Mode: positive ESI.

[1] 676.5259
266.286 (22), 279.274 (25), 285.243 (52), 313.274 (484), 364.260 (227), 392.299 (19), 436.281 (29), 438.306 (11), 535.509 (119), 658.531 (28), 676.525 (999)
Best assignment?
C37H75NO7P+; most likely C37H74NO7P as [M+H]+. No structure assigned. Class: Glycerophospholipids. RT = 7.1 min.
Fragment ions: m/z 676.525 C37H75NO7P+ precursor; m/z 535.509 C35H67O3+; m/z 436.281 C21H43NO6P+; m/z 364.260 C18H39NO4P+; m/z 313.274 C19H37O3+; m/z 285.243 C17H33O3+; m/z 266.286 C18H36N+

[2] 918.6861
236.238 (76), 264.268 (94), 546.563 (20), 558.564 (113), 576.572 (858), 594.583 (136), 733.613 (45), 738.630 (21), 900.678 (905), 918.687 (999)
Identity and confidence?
C50H96NO13+; most likely C50H95NO13 as [M+H]+. No structure assigned. Class: Sphingolipids. RT = 7.1 min.
Fragment ions: m/z 918.687 C50H96NO13+ precursor; m/z 900.678 C50H94NO12+ loss of H2O; m/z 594.583 C38H76NO3+; m/z 576.572 C38H74NO2+; m/z 264.268 C18H34N+; m/z 236.238 C16H30N+

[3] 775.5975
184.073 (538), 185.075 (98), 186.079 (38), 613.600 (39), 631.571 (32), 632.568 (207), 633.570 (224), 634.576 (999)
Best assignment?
The ion is C42H84N2O8P+. Another ion of the same compound would help confirm this. RT = 7.5 min.
Fragment ions: m/z 634.576 C40H76NO4+; m/z 184.073 C5H15NO4P+

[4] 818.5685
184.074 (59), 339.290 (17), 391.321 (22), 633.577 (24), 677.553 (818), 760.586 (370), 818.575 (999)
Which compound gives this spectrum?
The ion is best explained as C47H81NO8P+. RT = 6.8 min.
Fragment ions: m/z 818.575 C47H81NO8P+ precursor; m/z 677.553 C45H73O4+; m/z 184.074 C5H15NO4P+

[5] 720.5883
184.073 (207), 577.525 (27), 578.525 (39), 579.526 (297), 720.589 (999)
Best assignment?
Lipid: PC O-32:0 (C40H82NO7P, [M+H]+). Only the total of carbons and double bonds is known. RT = 6.9 min.
Fragment ions: m/z 720.589 C40H83NO7P+ precursor; m/z 578.525 C33H73NO4P+; m/z 184.073 C5H15NO4P+

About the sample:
Sample origin: Homo sapiens
Dose: 200 µM oleate for 24 h
Material: HuH-7_Lok liver cell line cells
Treatment: BSA-oleate
Medium: delipidated serum DMEM
Strain: HuH-7_Lok
Genotype: PNPLA3 wild type overexpression
Study: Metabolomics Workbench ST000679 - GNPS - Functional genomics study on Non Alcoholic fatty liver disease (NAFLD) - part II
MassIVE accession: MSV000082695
